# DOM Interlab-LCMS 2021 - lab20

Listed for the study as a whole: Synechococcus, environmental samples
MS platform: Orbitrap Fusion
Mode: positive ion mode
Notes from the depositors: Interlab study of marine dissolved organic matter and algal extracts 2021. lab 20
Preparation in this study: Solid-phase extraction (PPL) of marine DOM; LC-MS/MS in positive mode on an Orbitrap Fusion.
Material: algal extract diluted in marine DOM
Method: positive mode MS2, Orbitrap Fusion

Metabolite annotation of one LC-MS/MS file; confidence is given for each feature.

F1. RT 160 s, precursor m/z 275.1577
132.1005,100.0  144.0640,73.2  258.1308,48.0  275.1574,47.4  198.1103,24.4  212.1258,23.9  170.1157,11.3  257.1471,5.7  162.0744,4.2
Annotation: C12H23N2O5+; most likely C12H22N2O5 as [M+H]+. No structure assigned. Likely class: Carboxylic acids and derivatives. (p = 1.00).
Peak formulas, by exact mass: m/z 275.1574 precursor; m/z 258.1308 C12H20NO5+; m/z 257.1471 C12H21N2O4+; m/z 212.1258 C11H18NO3+; m/z 198.1103 C10H16NO3+; m/z 170.1157 C9H16NO2+; m/z 162.0744 C6H12NO4+; m/z 144.0640 C6H10NO3+; m/z 132.1005 C6H14NO2+

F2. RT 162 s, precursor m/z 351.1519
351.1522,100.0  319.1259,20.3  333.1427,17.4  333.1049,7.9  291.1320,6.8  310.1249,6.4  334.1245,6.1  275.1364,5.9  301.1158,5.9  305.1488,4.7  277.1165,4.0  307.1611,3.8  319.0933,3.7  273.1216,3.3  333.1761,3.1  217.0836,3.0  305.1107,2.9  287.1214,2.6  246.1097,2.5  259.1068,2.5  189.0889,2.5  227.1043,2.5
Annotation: Composition C17H23N2O6+; not identified further. (p = 0.97).
Peak formulas, by exact mass: m/z 351.1522 precursor; m/z 334.1245 C17H20NO6+; m/z 319.1259 C16H19N2O5+; m/z 310.1249 C15H20NO6+; m/z 307.1611 C16H23N2O4+; m/z 305.1107 C15H17N2O5+; m/z 301.1158 C16H17N2O4+; m/z 287.1214 C12H19N2O6+; m/z 275.1364 C15H19N2O3+; m/z 246.1097 C14H16NO3+; m/z 227.1043 C15H15O2+; m/z 217.0836 C13H13O3+; m/z 189.0889 C12H13O2+

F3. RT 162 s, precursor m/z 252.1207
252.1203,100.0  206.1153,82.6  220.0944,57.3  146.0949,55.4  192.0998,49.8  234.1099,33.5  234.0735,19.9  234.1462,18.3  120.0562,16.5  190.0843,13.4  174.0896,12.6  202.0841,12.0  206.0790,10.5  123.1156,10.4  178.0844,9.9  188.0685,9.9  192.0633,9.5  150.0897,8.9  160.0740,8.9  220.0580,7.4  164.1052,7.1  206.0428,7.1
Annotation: Composition C13H18NO4+; not identified further. (p = 1.00).
Peak formulas, by exact mass: m/z 252.1203 precursor; m/z 234.1099 C13H16NO3+; m/z 220.0944 C12H14NO3+; m/z 206.1153 C12H16NO2+; m/z 206.0790 C11H12NO3+; m/z 202.0841 C12H12NO2+; m/z 192.0998 C11H14NO2+; m/z 192.0633 C10H10NO3+; m/z 190.0843 C11H12NO2+; m/z 188.0685 C11H10NO2+; m/z 178.0844 C10H12NO2+; m/z 174.0896 C11H12NO+; m/z 164.1052 C10H14NO+; m/z 160.0740 C10H10NO+; m/z 150.0897 C9H12NO+; m/z 146.0949 C10H12N+; m/z 123.1156 C9H15+; m/z 120.0562 C8H8O+•

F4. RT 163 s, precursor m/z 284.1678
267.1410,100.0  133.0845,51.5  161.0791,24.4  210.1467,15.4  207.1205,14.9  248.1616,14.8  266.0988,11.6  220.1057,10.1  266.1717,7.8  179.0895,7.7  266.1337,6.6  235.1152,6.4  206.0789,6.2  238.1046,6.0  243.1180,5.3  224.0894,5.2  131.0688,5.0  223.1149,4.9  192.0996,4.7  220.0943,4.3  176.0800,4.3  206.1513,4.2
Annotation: C11H26NO7+; most likely C11H22O7 as [M+NH4]+. No structure assigned. (p = 0.90).
Peak formulas, by exact mass: m/z 267.1410 C11H23O7+; m/z 235.1152 C10H19O6+; m/z 223.1149 C9H19O6+; m/z 207.1205 C9H19O5+; m/z 179.0895 C7H15O5+; m/z 133.0845 C6H13O3+; m/z 131.0688 C6H11O3+

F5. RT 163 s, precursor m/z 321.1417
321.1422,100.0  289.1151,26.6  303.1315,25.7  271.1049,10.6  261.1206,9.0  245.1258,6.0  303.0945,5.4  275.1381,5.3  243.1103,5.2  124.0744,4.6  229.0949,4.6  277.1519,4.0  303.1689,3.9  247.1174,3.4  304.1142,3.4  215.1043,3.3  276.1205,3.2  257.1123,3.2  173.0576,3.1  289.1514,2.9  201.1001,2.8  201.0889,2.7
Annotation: Composition C16H21N2O5+; not identified further. (p = 1.00).
Peak formulas, by exact mass: m/z 321.1422 precursor; m/z 304.1142 C16H18NO5+; m/z 303.1315 C16H19N2O4+; m/z 289.1151 C15H17N2O4+; m/z 277.1519 C15H21N2O3+; m/z 276.1205 C15H18NO4+; m/z 271.1049 C15H15N2O3+; m/z 261.1206 C14H17N2O3+; m/z 247.1174 C14H17NO3+•; m/z 245.1258 C14H17N2O2+; m/z 243.1103 C14H15N2O2+; m/z 229.0949 C13H13N2O2+; m/z 215.1043 C14H15O2+; m/z 201.1001 C12H13N2O+; m/z 201.0889 C13H13O2+; m/z 173.0576 C11H9O2+; m/z 124.0744 C7H10NO+

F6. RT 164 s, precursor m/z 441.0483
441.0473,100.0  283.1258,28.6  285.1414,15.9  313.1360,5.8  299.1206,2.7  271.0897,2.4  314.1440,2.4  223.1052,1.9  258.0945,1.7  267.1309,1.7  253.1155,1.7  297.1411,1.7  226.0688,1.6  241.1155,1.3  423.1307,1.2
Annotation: Unknown.

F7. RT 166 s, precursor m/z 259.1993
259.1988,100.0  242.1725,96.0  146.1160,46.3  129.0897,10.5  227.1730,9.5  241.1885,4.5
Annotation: C13H27N2O3+; most likely C13H26N2O3 as [M+H]+. No structure assigned. Likely class: Fatty Acyls. (p = 0.99).
Peak formulas, by exact mass: m/z 259.1988 precursor; m/z 242.1725 C13H24NO3+; m/z 241.1885 C13H25N2O2+; m/z 227.1730 C12H23N2O2+; m/z 146.1160 C7H16NO2+; m/z 129.0897 C7H13O2+
Chance of each structure for C13H26N2O3 [M+H]+: methyl 6-(6-aminohexanoylamino)hexanoate, COC(=O)CCCCCNC(=O)CCCCCN (in silico) (0.21); none of these (0.79)

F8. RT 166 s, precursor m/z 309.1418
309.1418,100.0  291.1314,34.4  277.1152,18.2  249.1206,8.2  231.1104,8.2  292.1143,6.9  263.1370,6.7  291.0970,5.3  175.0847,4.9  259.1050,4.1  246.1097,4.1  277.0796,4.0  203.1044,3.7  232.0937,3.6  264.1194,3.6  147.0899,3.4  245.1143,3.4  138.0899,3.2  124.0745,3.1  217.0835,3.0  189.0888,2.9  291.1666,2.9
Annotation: Best ion formula, uncertain: C15H21N2O5+. (p = 0.76).
Peak formulas, by exact mass: m/z 309.1418 precursor; m/z 292.1143 C15H18NO5+; m/z 291.1314 C15H19N2O4+; m/z 277.1152 C14H17N2O4+; m/z 264.1194 C14H18NO4+; m/z 263.1370 C14H19N2O3+; m/z 259.1050 C14H15N2O3+; m/z 249.1206 C13H17N2O3+; m/z 246.1097 C14H16NO3+; m/z 232.0937 C13H14NO3+; m/z 231.1104 C13H15N2O2+; m/z 217.0835 C13H13O3+; m/z 203.1044 C13H15O2+; m/z 189.0888 C12H13O2+; m/z 175.0847 C10H11N2O+; m/z 147.0899 C9H11N2+; m/z 138.0899 C8H12NO+; m/z 124.0745 C7H10NO+

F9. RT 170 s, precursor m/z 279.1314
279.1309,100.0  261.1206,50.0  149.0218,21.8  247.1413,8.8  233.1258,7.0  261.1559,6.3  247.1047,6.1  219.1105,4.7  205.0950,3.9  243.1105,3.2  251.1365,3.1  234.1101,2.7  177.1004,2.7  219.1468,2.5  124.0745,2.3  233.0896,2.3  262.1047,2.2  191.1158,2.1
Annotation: Composition C14H19N2O4+; not identified further. (p = 0.91).
Peak formulas, by exact mass: m/z 279.1309 precursor; m/z 262.1047 C14H16NO4+; m/z 261.1206 C14H17N2O3+; m/z 251.1365 C13H19N2O3+; m/z 247.1047 C13H15N2O3+; m/z 243.1105 C14H15N2O2+; m/z 234.1101 C13H16NO3+; m/z 233.1258 C13H17N2O2+; m/z 233.0896 C12H13N2O3+; m/z 219.1105 C12H15N2O2+; m/z 205.0950 C11H13N2O2+; m/z 191.1158 C11H15N2O+; m/z 177.1004 C10H13N2O+; m/z 149.0218 C8H5O3+; m/z 124.0745 C7H10NO+

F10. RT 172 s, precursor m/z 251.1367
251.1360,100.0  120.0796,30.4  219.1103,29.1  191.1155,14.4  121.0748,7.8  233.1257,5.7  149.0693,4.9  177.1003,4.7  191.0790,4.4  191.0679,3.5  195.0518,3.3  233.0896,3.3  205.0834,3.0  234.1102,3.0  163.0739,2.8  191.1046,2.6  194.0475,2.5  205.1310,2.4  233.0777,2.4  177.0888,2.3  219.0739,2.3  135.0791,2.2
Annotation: Composition C13H19N2O3+; not identified further. Likely class: Carboxylic acids and derivatives. (p = 1.00).
Peak formulas, by exact mass: m/z 251.1360 precursor; m/z 234.1102 C13H16NO3+; m/z 233.1257 C13H17N2O2+; m/z 219.1103 C12H15N2O2+; m/z 205.1310 C12H17N2O+; m/z 205.0834 C12H13O3+; m/z 191.1155 C11H15N2O+; m/z 191.1046 C12H15O2+; m/z 191.0790 C10H11N2O2+; m/z 191.0679 C11H11O3+; m/z 177.1003 C10H13N2O+; m/z 177.0888 C11H13O2+; m/z 163.0739 C10H11O2+; m/z 149.0693 C8H9N2O+; m/z 135.0791 C9H11O+; m/z 121.0748 C7H9N2+; m/z 120.0796 C8H10N+

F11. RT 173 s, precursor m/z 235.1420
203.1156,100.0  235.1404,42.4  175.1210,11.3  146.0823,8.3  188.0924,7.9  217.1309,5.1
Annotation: C13H19N2O2+; most likely C13H18N2O2 as [M+H]+. No structure assigned. (p = 0.72).
Peak formulas, by exact mass: m/z 235.1404 precursor; m/z 217.1309 C13H17N2O+; m/z 203.1156 C12H15N2O+; m/z 175.1210 C11H15N2+

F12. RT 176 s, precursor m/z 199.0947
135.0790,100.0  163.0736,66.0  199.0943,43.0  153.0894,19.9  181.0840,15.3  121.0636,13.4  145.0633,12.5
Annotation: C10H15O4+; most likely C10H14O4 as [M+H]+. No structure assigned. (p = 0.83).
Peak formulas, by exact mass: m/z 199.0943 precursor; m/z 181.0840 C10H13O3+; m/z 163.0736 C10H11O2+; m/z 153.0894 C9H13O2+; m/z 145.0633 C10H9O+; m/z 135.0790 C9H11O+; m/z 121.0636 C8H9O+

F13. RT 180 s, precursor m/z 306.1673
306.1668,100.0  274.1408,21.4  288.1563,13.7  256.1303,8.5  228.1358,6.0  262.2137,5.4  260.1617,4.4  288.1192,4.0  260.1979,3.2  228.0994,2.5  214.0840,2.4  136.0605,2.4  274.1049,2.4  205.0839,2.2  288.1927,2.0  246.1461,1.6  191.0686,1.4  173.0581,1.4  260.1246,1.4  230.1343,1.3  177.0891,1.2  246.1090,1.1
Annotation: C17H24NO4+; most likely C17H23NO4 as [M+H]+. No structure assigned. (p = 0.85).
Peak formulas, by exact mass: m/z 306.1668 precursor; m/z 288.1563 C17H22NO3+; m/z 274.1408 C16H20NO3+; m/z 260.1617 C16H22NO2+; m/z 260.1246 C15H18NO3+; m/z 256.1303 C16H18NO2+; m/z 246.1461 C15H20NO2+; m/z 246.1090 C14H16NO3+; m/z 228.1358 C15H18NO+; m/z 228.0994 C14H14NO2+; m/z 205.0839 C12H13O3+; m/z 191.0686 C11H11O3+; m/z 177.0891 C11H13O2+; m/z 173.0581 C11H9O2+

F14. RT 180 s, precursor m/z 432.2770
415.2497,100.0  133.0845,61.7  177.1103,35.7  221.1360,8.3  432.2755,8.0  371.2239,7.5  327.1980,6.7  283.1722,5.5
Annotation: [M+NH4]+ of C18H38O10: Nonaethylene glycol, OCCOCCOCCOCCOCCOCCOCCOCCOCCO. Likely class: Organooxygen compounds. (p = 0.90).
Peak formulas, by exact mass: m/z 432.2755 precursor; m/z 415.2497 C18H39O10+; m/z 371.2239 C16H35O9+ (piece *OCCOCCOCCOCCOCCOCCOCCOCCO); m/z 327.1980 C14H31O8+ (piece *OCCOCCOCCOCCOCCOCCOCCO); m/z 283.1722 C12H27O7+ (piece *OCCOCCOCCOCCOCCOCCO); m/z 221.1360 C10H21O5+ (piece *CCOCCOCCOCCOCCO); m/z 177.1103 C8H17O4+ (piece *CCOCCOCCOCCO); m/z 133.0845 C6H13O3+ (piece *CCOCCOCCO)
Chance of each structure for C18H38O10 [M+NH4]+: Nonaethylene glycol, OCCOCCOCCOCCOCCOCCOCCOCCOCCO (0.90); none of these (0.10)

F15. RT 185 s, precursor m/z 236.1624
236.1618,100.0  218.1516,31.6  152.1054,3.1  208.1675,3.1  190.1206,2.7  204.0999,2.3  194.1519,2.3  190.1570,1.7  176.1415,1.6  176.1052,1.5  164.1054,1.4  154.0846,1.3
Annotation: Composition C14H22NO2+; not identified further. (p = 1.00).
Peak formulas, by exact mass: m/z 236.1618 precursor; m/z 218.1516 C14H20NO+; m/z 208.1675 C13H22NO+; m/z 194.1519 C12H20NO+; m/z 190.1570 C13H20N+; m/z 190.1206 C12H16NO+; m/z 176.1415 C12H18N+; m/z 176.1052 C11H14NO+; m/z 164.1054 C10H14NO+; m/z 154.0846 C8H12NO2+; m/z 152.1054 C9H14NO+

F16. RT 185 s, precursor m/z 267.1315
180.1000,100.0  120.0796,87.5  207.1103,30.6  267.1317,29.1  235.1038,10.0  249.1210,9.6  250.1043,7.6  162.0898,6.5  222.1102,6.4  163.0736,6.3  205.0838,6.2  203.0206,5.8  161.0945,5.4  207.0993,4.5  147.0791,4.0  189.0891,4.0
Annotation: C13H19N2O4+; most likely C13H18N2O4 as [M+H]+. No structure assigned. Likely class: Carboxylic acids and derivatives. (p = 0.95).
Peak formulas, by exact mass: m/z 267.1317 precursor; m/z 250.1043 C13H16NO4+; m/z 249.1210 C13H17N2O3+; m/z 222.1102 C12H16NO3+; m/z 207.1103 C11H15N2O2+; m/z 207.0993 C12H15O3+; m/z 205.0838 C12H13O3+; m/z 189.0891 C12H13O2+; m/z 180.1000 C10H14NO2+; m/z 163.0736 C10H11O2+; m/z 162.0898 C10H12NO+; m/z 161.0945 C11H13O+; m/z 147.0791 C10H11O+; m/z 120.0796 C8H10N+
Chance of each structure for C13H18N2O4 [M+H]+: COC(=O)C(Cc1ccccc1)NC(=O)C(N)CO (in silico) (0.19); COC(=O)C(Cc1ccccc1)NC(=O)C(O)CN (0.04); none of these (0.77)

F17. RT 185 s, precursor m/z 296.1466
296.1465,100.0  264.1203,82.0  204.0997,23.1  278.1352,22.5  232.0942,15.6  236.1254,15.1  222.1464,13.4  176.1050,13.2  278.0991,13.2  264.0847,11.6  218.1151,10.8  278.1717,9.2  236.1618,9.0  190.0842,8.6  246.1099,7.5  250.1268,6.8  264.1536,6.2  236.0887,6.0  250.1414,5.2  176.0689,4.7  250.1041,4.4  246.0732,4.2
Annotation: Composition C15H22NO5+; not identified further. (p = 1.00).
Peak formulas, by exact mass: m/z 296.1465 precursor; m/z 278.1352 C15H20NO4+; m/z 264.1203 C14H18NO4+; m/z 250.1414 C14H20NO3+; m/z 250.1041 C13H16NO4+; m/z 246.1099 C14H16NO3+; m/z 236.1254 C13H18NO3+; m/z 236.0887 C12H14NO4+; m/z 232.0942 C13H14NO3+; m/z 222.1464 C13H20NO2+; m/z 218.1151 C13H16NO2+; m/z 204.0997 C12H14NO2+; m/z 190.0842 C11H12NO2+; m/z 176.1050 C11H14NO+; m/z 176.0689 C10H10NO2+

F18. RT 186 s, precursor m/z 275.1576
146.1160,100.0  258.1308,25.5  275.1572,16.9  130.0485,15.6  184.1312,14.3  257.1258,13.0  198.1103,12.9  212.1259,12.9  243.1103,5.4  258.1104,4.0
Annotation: C12H23N2O5+; most likely C12H22N2O5 as [M+H]+. No structure assigned. (p = 0.98).
Peak formulas, by exact mass: m/z 275.1572 precursor; m/z 258.1308 C12H20NO5+; m/z 212.1259 C11H18NO3+; m/z 198.1103 C10H16NO3+; m/z 184.1312 C10H18NO2+; m/z 146.1160 C7H16NO2+; m/z 130.0485 C5H8NO3+

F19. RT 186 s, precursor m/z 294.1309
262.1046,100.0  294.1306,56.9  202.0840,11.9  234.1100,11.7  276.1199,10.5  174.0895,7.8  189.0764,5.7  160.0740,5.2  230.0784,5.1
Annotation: Composition C15H20NO5+; not identified further. (p = 1.00).
Peak formulas, by exact mass: m/z 294.1306 precursor; m/z 276.1199 C15H18NO4+; m/z 262.1046 C14H16NO4+; m/z 234.1100 C13H16NO3+; m/z 230.0784 C13H12NO3+; m/z 202.0840 C12H12NO2+; m/z 174.0895 C11H12NO+; m/z 160.0740 C10H10NO+

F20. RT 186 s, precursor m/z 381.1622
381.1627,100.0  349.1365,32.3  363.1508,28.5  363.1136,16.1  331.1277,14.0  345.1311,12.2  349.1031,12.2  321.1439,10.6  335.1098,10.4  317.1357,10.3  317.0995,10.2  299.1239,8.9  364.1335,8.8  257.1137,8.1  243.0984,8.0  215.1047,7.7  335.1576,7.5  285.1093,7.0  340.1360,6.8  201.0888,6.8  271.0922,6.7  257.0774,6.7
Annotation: Composition C18H25N2O7+; not identified further. This ion alone may not settle the call. (p = 0.94).
Peak formulas, by exact mass: m/z 381.1627 precursor; m/z 363.1508 C18H23N2O6+; m/z 349.1365 C17H21N2O6+; m/z 340.1360 C16H22NO7+; m/z 335.1098 C17H19O7+; m/z 317.0995 C17H17O6+; m/z 285.1093 C17H17O4+; m/z 257.1137 C16H17O3+; m/z 257.0774 C15H13O4+; m/z 243.0984 C15H15O3+; m/z 215.1047 C14H15O2+; m/z 201.0888 C13H13O2+
